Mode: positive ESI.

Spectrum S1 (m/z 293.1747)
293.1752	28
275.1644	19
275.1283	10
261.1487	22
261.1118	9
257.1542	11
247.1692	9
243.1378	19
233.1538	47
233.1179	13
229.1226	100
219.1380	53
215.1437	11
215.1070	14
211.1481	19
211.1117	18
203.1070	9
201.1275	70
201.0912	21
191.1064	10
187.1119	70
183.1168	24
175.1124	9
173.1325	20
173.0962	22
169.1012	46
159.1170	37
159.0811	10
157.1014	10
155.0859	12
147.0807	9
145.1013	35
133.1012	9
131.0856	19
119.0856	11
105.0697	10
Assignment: Ion formula C17H25O4+; adduct and structure open. Confidence 1.00. RT = 527 s.
Peak formulas, by exact mass: 105.0697 C8H9+ (C9H16O4 lost) | 119.0856 C9H11+ (C8H14O4 lost) | 131.0856 C10H11+ (C7H14O4 lost) | 133.1012 C10H13+ (C7H12O4 lost) | 145.1013 C11H13+ (C6H12O4 lost) | 147.0807 C10H11O+ (C7H14O3 lost) | 155.0859 C12H11+ (C5H14O4 lost) | 157.1014 C12H13+ (C5H12O4 lost) | 159.0811 C11H11O+ (C6H14O3 lost) | 159.1170 C12H15+ (C5H10O4 lost) | 173.0962 C12H13O+ (C5H12O3 lost) | 173.1325 C13H17+ (C4H8O4 lost) | 175.1124 C12H15O+ (C5H10O3 lost) | 183.1168 C14H15+ (C3H10O4 lost) | 187.1119 C13H15O+ (C4H10O3 lost) | 191.1064 C12H15O2+ (C5H10O2 lost) | 201.1275 C14H17O+ (C3H8O3 lost) | 203.1070 C13H15O2+ (C4H10O2 lost) | 211.1117 C15H15O+ (C2H10O3 lost) | 211.1481 C16H19+ (CH6O4 lost) | 215.1070 C14H15O2+ (C3H10O2 lost) | 215.1437 C15H19O+ (C2H6O3 lost) | 219.1380 C14H19O2+ (C3H6O2 lost) | 229.1226 C15H17O2+ (C2H8O2 lost) | 233.1179 C14H17O3+ (C3H8O lost) | 233.1538 C15H21O2+ (C2H4O2 lost) | 243.1378 C16H19O2+ (CH6O2 lost) | 247.1692 C16H23O2+ (CH2O2 lost) | 257.1542 C17H21O2+ (2 H2O lost) | 261.1487 C16H21O3+ (CH4O lost) | 275.1644 C17H23O3+ (H2O lost) | 293.1752 C17H25O4+ (precursor)

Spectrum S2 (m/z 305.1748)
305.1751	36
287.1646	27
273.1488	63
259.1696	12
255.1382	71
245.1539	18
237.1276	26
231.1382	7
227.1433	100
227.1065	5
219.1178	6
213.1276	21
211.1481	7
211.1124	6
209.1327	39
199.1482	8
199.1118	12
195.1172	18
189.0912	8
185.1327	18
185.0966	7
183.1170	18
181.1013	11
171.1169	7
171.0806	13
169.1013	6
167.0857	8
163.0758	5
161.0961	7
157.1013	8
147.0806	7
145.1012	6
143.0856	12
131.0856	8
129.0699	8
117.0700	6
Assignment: Ion formula C18H25O4+; adduct and structure open. Confidence 1.00. RT = 550 s.
Peak formulas, by exact mass: 117.0700 C9H9+ (C9H16O4 lost) | 129.0699 C10H9+ (C8H16O4 lost) | 131.0856 C10H11+ (C8H14O4 lost) | 143.0856 C11H11+ (C7H14O4 lost) | 145.1012 C11H13+ (C7H12O4 lost) | 147.0806 C10H11O+ (C8H14O3 lost) | 157.1013 C12H13+ (C6H12O4 lost) | 161.0961 C11H13O+ (C7H12O3 lost) | 163.0758 C10H11O2+ (C8H14O2 lost) | 167.0857 C13H11+ (C5H14O4 lost) | 169.1013 C13H13+ (C5H12O4 lost) | 171.0806 C12H11O+ (C6H14O3 lost) | 171.1169 C13H15+ (C5H10O4 lost) | 183.1170 C14H15+ (C4H10O4 lost) | 185.0966 C13H13O+ (C5H12O3 lost) | 185.1327 C14H17+ (C4H8O4 lost) | 189.0912 C12H13O2+ (C6H12O2 lost) | 195.1172 C15H15+ (C3H10O4 lost) | 199.1118 C14H15O+ (C4H10O3 lost) | 199.1482 C15H19+ (C3H6O4 lost) | 209.1327 C16H17+ (C2H8O4 lost) | 211.1124 C15H15O+ (C3H10O3 lost) | 211.1481 C16H19+ (C2H6O4 lost) | 213.1276 C15H17O+ (C3H8O3 lost) | 219.1178 C17H15+ (CH10O4 lost) | 227.1065 C15H15O2+ (C3H10O2 lost) | 227.1433 C16H19O+ (C2H6O3 lost) | 231.1382 C15H19O2+ (C3H6O2 lost) | 237.1276 C17H17O+ (CH8O3 lost) | 245.1539 C16H21O2+ (C2H4O2 lost) | 255.1382 C17H19O2+ (CH6O2 lost) | 259.1696 C17H23O2+ (CH2O2 lost) | 273.1488 C17H21O3+ (CH4O lost) | 287.1646 C18H23O3+ (H2O lost) | 305.1751 C18H25O4+ (precursor)

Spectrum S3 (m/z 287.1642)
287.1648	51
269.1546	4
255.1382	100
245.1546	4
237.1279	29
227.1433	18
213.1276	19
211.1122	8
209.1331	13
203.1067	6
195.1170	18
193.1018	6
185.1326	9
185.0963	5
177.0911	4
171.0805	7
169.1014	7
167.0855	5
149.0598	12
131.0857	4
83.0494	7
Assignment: Ion formula C18H23O3+; adduct and structure open. Confidence 1.00. Possibly an in-source product of S2. RT = 552 s.
Peak formulas, by exact mass: 83.0494 C5H7O+ | 131.0857 C10H11+ (C8H12O3 lost) | 149.0598 C9H9O2+ (C9H14O lost) | 167.0855 C13H11+ (C5H12O3 lost) | 169.1014 C13H13+ (C5H10O3 lost) | 171.0805 C12H11O+ (C6H12O2 lost) | 177.0911 C11H13O2+ (C7H10O lost) | 185.0963 C13H13O+ (C5H10O2 lost) | 185.1326 C14H17+ (C4H6O3 lost) | 193.1018 C15H13+ (C3H10O3 lost) | 195.1170 C15H15+ (C3H8O3 lost) | 203.1067 C13H15O2+ (C5H8O lost) | 209.1331 C16H17+ (C2H6O3 lost) | 211.1122 C15H15O+ (C3H8O2 lost) | 213.1276 C15H17O+ (C3H6O2 lost) | 227.1433 C16H19O+ (C2H4O2 lost) | 237.1279 C17H17O+ (CH6O2 lost) | 245.1546 C16H21O2+ (C2H2O lost) | 255.1382 C17H19O2+ (CH4O lost) | 269.1546 C18H21O2+ (H2O lost) | 287.1648 C18H23O3+ (precursor)

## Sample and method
Source given for the study: environmental samples
Instrument: Q Exactive
Extract: solid phase extraction (PPL), methanol
Method: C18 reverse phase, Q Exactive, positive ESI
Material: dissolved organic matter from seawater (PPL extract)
Title: Lab ETNP 2017 and 2018
Keywords: DOM, marine metabolomes
